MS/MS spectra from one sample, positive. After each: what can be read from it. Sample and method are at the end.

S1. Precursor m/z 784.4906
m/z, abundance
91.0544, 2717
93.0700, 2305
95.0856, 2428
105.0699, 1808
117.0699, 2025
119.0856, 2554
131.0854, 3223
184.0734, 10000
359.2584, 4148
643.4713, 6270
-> The ion is C45H71NO8P+. Likely class: Glycerophospholipids. Retention 415 s. Energy setting: 30.
Annotated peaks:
m/z 643.4713 C43H63O4+
m/z 359.2584 C23H35O3+
m/z 184.0734 C5H15NO4P+
m/z 131.0854 C10H11+
m/z 119.0856 C9H11+
m/z 117.0699 C9H9+
m/z 105.0699 C8H9+
m/z 95.0856 C7H11+
m/z 93.0700 C7H9+
m/z 91.0544 C7H7+

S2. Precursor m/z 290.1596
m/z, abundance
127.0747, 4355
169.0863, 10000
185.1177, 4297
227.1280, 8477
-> C13H24NO6+; most likely C13H20O6 as [M+NH4]+. No structure assigned. Retention 415 s. Energy setting: 30.
Annotated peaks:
m/z 227.1280 C12H19O4+ (loss of CH5NO2)
m/z 185.1177 C10H17O3+
m/z 169.0863 C9H13O3+
m/z 127.0747 C7H11O2+

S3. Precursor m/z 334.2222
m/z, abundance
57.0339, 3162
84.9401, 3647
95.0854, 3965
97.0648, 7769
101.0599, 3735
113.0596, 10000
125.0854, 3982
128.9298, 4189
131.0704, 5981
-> The ion is C16H32NO6+. Retention 415 s. Energy setting: 30.
Annotated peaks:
m/z 131.0704 C6H11O3+
m/z 113.0596 C6H9O2+
m/z 101.0599 C5H9O2+
m/z 97.0648 C6H9O+
m/z 95.0854 C7H11+
m/z 57.0339 C3H5O+

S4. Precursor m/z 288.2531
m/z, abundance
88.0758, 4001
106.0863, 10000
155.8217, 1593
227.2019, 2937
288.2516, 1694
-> Lauryl diethanolamide, CCCCCCCCCCCC(=O)N(CCO)CCO or a close isomer (C16H33NO3, [M+H]+). Likely class: Fatty Acyls. Retention 415 s. Energy setting: 30.
Annotated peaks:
m/z 288.2516 precursor
m/z 106.0863 C4H12NO2+
m/z 88.0758 C4H10NO+
Possible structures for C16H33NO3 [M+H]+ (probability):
16% Lauryl diethanolamide, CCCCCCCCCCCC(=O)N(CCO)CCO
84% none of these

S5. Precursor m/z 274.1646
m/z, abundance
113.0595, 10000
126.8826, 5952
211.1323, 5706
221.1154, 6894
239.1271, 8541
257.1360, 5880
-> C13H24NO5+; most likely C13H20O5 as [M+NH4]+. No structure assigned. Retention 416 s. Energy setting: 30.
Annotated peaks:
m/z 239.1271 C13H19O4+ (loss of H2O + NH3)
m/z 211.1323 C12H19O3+ (loss of CH5NO2)
m/z 113.0595 C6H9O2+

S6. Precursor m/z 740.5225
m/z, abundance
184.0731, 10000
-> The ion is C41H75NO8P+. Likely class: Glycerophospholipids. Retention 417 s. Energy setting: 30.
Annotated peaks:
m/z 184.0731 C5H15NO4P+

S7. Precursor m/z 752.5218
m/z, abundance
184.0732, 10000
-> C42H75NO8P+; most likely C42H74NO8P as [M+H]+. No structure assigned. Likely class: Glycerophospholipids. Retention 418 s. Energy setting: 30.
Annotated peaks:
m/z 184.0732 C5H15NO4P+

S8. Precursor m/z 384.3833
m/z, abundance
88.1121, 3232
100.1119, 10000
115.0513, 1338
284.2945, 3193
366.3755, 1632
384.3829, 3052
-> C24H50NO2+; most likely C24H49NO2 as [M+H]+. No structure assigned. Likely class: Fatty Acyls. Retention 418 s. Energy setting: 30.
Annotated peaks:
m/z 384.3829 precursor
m/z 284.2945 C18H38NO+
m/z 100.1119 C6H14N+
m/z 88.1121 C5H14N+

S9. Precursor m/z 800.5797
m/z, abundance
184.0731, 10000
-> The ion is C44H83NO9P+. Likely class: Glycerophospholipids. Retention 418 s. Energy setting: 30.
Annotated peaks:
m/z 184.0731 C5H15NO4P+

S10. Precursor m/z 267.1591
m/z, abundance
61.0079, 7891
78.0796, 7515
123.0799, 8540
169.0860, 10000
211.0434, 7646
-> The ion is C15H23O4+. Retention 418 s. Energy setting: 30.
Annotated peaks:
m/z 169.0860 C9H13O3+ (loss of C6H10O)
m/z 123.0799 C8H11O+

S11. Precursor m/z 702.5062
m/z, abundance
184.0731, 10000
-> [M+H]+ of PC 30:2, C38H72NO8P (rule-based lipid annotation). Retention 419 s. Energy setting: 30.
Annotated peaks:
m/z 184.0731 C5H15NO4P+

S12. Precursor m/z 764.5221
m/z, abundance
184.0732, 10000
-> Best ion formula, uncertain: C43H75NO8P+. Retention 419 s. Energy setting: 30.
Annotated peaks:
m/z 184.0732 C5H15NO4P+

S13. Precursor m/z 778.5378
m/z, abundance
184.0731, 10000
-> C44H77NO8P+; most likely C44H76NO8P as [M+H]+. No structure assigned. Likely class: Glycerophospholipids. Retention 420 s. Energy setting: 30.
Annotated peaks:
m/z 184.0731 C5H15NO4P+

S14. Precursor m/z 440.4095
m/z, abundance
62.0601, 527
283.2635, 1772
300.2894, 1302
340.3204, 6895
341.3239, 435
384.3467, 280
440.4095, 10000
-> C27H54NO3+; most likely C27H53NO3 as [M+H]+. No structure assigned. Likely class: Fatty Acyls. Retention 420 s. Energy setting: 30.
Annotated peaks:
m/z 440.4095 precursor
m/z 384.3467 C23H46NO3+ (loss of C4H8)
m/z 340.3204 C21H42NO2+
m/z 300.2894 C18H38NO2+
m/z 283.2635 C18H35O2+
m/z 62.0601 C2H8NO+
Possible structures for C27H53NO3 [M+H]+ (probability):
20% CCCCCCCCCCCCCCCC(=O)OCCN1C(C)(C)CC(O)CC1(C)C (in silico)
80% none of these

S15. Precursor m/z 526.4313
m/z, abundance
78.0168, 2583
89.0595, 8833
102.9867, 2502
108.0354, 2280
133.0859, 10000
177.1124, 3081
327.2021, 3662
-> C27H60NO8+; most likely C27H56O8 as [M+NH4]+. No structure assigned. Likely class: Organooxygen compounds. Retention 420 s. Energy setting: 30.
Possible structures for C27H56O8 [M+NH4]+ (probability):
19% CCCCCCCCCCCCCOCCOCCOCCOCCOCCOCCOCCO
10% CCCCCCCCCCCC(C)OCCOCCOCCOCCOCCOCCOCCO (in silico)
71% none of these

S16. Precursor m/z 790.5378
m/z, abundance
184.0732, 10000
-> Best ion formula, uncertain: C45H77NO8P+. Retention 421 s. Energy setting: 30.
Annotated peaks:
m/z 184.0732 C5H15NO4P+

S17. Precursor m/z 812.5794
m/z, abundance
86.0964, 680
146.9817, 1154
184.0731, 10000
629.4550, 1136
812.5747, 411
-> Best ion formula, uncertain: C45H83NO9P+. Retention 422 s. Energy setting: 30.
Annotated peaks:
m/z 812.5747 precursor
m/z 184.0731 C5H15NO4P+
m/z 86.0964 C5H12N+

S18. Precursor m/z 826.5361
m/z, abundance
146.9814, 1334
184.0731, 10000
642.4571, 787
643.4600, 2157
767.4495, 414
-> Lipid PC 40:10 (C48H76NO8P, [M+H]+); chains and positions are not fixed. Retention 422 s. Energy setting: 30.
Annotated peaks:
m/z 643.4600 C42H61NO4+•
m/z 184.0731 C5H15NO4P+

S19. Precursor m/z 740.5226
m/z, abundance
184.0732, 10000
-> The ion is C41H75NO8P+. Likely class: Glycerophospholipids. Retention 422 s. Energy setting: 30.
Annotated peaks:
m/z 184.0732 C5H15NO4P+

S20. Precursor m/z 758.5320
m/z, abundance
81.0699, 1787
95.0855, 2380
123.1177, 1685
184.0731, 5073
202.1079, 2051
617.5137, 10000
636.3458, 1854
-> The ion is C41H77NO9P+. Likely class: Glycerophospholipids. Retention 423 s. Energy setting: 30.
Annotated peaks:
m/z 617.5137 C39H69O5+
m/z 202.1079 C9H16NO4+
m/z 184.0731 C5H15NO4P+
m/z 95.0855 C7H11+
m/z 81.0699 C6H9+

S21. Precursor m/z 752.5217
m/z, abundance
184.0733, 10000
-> C42H75NO8P+; most likely C42H74NO8P as [M+H]+. No structure assigned. Likely class: Glycerophospholipids. Retention 424 s. Energy setting: 30.
Annotated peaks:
m/z 184.0733 C5H15NO4P+

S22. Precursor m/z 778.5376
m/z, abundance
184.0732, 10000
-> C44H77NO8P+; most likely C44H76NO8P as [M+H]+. No structure assigned. Likely class: Glycerophospholipids. Retention 426 s. Energy setting: 30.
Annotated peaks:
m/z 184.0732 C5H15NO4P+

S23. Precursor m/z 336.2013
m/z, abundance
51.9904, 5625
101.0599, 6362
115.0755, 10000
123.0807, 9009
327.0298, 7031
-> The ion is C15H30NO7+. Another ion of the same compound would help confirm this. Retention 426 s. Energy setting: 30.
Annotated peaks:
m/z 123.0807 C8H11O+
m/z 115.0755 C6H11O2+
m/z 101.0599 C5H9O2+

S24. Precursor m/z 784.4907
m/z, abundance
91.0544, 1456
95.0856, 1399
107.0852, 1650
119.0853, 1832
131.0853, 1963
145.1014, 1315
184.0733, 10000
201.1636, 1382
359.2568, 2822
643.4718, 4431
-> The ion is C45H71NO8P+. Likely class: Glycerophospholipids. Retention 427 s. Energy setting: 30.
Annotated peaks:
m/z 643.4718 C43H63O4+
m/z 359.2568 C23H35O3+
m/z 201.1636 C15H21+
m/z 184.0733 C5H15NO4P+
m/z 145.1014 C11H13+
m/z 131.0853 C10H11+
m/z 119.0853 C9H11+
m/z 107.0852 C8H11+
m/z 95.0856 C7H11+
m/z 91.0544 C7H7+

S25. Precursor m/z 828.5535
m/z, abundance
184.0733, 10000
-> C48H79NO8P+; most likely C48H78NO8P as [M+H]+. No structure assigned. Likely class: Glycerophospholipids. Retention 427 s. Energy setting: 30.
Annotated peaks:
m/z 184.0733 C5H15NO4P+

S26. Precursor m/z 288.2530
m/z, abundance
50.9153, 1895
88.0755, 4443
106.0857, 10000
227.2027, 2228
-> Lauryl diethanolamide, CCCCCCCCCCCC(=O)N(CCO)CCO or a close isomer (C16H33NO3, [M+H]+). Likely class: Fatty Acyls. Retention 428 s. Energy setting: 30.
Annotated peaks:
m/z 106.0857 C4H12NO2+
m/z 88.0755 C4H10NO+
Possible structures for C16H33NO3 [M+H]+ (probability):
16% Lauryl diethanolamide, CCCCCCCCCCCC(=O)N(CCO)CCO
84% none of these

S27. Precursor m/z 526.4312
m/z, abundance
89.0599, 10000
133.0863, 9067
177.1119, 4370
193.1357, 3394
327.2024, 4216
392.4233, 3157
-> C27H60NO8+; most likely C27H56O8 as [M+NH4]+. No structure assigned. Likely class: Organooxygen compounds. Retention 428 s. Energy setting: 30.
Possible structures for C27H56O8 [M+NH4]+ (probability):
19% CCCCCCCCCCCCCOCCOCCOCCOCCOCCOCCOCCO
10% CCCCCCCCCCCC(C)OCCOCCOCCOCCOCCOCCOCCO (in silico)
71% none of these

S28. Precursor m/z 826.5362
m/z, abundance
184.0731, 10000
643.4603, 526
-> Lipid PC 40:10 (C48H76NO8P, [M+H]+); chains and positions are not fixed. Retention 429 s. Energy setting: 30.
Annotated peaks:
m/z 184.0731 C5H15NO4P+

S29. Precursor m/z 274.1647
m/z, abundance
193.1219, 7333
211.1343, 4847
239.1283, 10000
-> The ion is C13H24NO5+. Retention 429 s. Energy setting: 30.
Annotated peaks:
m/z 239.1283 C13H19O4+ (loss of H2O + NH3)
m/z 193.1219 C12H17O2+ (loss of CH7NO3)

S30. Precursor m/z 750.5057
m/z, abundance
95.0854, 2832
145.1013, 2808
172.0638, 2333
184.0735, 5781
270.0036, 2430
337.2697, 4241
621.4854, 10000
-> Lipid: PC 34:6 (C42H72NO8P, [M+H]+). Only the total of carbons and double bonds is known. Retention 429 s. Energy setting: 30.
Annotated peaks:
m/z 184.0735 C5H15NO4P+
m/z 145.1013 C11H13+
m/z 95.0854 C7H11+

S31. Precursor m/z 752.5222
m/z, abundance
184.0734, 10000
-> C42H75NO8P+; most likely C42H74NO8P as [M+H]+. No structure assigned. Likely class: Glycerophospholipids. Retention 430 s. Energy setting: 30.
Annotated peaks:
m/z 184.0734 C5H15NO4P+

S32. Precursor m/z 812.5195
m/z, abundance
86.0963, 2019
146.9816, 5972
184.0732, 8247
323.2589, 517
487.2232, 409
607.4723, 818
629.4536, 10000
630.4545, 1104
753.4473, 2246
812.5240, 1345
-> C45H76NNaO8P+; most likely C45H76NO8P as [M+Na]+. No structure assigned. Likely class: Glycerophospholipids. Retention 430 s. Energy setting: 30.
Annotated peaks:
m/z 812.5240 precursor
m/z 753.4473 C42H67NaO8P+ (loss of C3H9N)
m/z 607.4723 C40H63O4+
m/z 487.2232 C27H36O6P+
m/z 146.9816 C2H5NaO4P+
m/z 86.0963 C5H12N+

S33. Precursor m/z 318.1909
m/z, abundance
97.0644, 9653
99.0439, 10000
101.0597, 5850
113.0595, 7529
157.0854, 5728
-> The ion is C15H28NO6+. Retention 430 s. Energy setting: 30.
Annotated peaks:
m/z 157.0854 C8H13O3+
m/z 113.0595 C6H9O2+
m/z 101.0597 C5H9O2+
m/z 99.0439 C5H7O2+
m/z 97.0644 C6H9O+

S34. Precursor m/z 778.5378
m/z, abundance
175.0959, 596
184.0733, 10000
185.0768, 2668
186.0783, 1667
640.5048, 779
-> Lipid: PC 36:6 (C44H76NO8P, [M+H]+). Sum composition; the individual chains are not resolved. Retention 431 s. Energy setting: 30.
Annotated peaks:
m/z 640.5048 C37H71NO5P+
m/z 184.0733 C5H15NO4P+
m/z 175.0959 C8H15O4+

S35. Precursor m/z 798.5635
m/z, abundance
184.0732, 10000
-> Lipid PC 36:4;O (C44H80NO9P, [M+H]+); chains and positions are not fixed. Retention 431 s. Energy setting: 30.
Annotated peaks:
m/z 184.0732 C5H15NO4P+

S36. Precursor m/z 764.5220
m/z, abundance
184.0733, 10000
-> Best ion formula, uncertain: C43H75NO8P+. Retention 432 s. Energy setting: 30.
Annotated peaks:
m/z 184.0733 C5H15NO4P+

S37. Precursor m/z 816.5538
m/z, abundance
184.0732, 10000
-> The ion is C47H79NO8P+. Likely class: Glycerophospholipids. Retention 432 s. Energy setting: 30.
Annotated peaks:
m/z 184.0732 C5H15NO4P+

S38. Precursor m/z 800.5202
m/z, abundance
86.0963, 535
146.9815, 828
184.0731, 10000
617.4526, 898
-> C46H75NO8P+; most likely C46H74NO8P as [M+H]+. No structure assigned. Likely class: Glycerophospholipids. Retention 432 s. Energy setting: 30.
Annotated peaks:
m/z 617.4526 C34H66O7P+
m/z 184.0731 C5H15NO4P+
m/z 86.0963 C5H12N+

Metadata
MS platform: Thermo Orbitrap ID-X Tribrid
Study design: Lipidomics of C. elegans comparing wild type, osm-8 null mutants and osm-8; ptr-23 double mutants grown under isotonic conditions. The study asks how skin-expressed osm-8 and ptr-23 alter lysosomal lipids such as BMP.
Sample: run type: pooled QC; method: positive mode lipidomics, C18; material: Worms; chromatography: Reversed phase; Thermo Accucore Vanquish C18+ UHPLC (100 x 2.1mm, 1.5um)
Study: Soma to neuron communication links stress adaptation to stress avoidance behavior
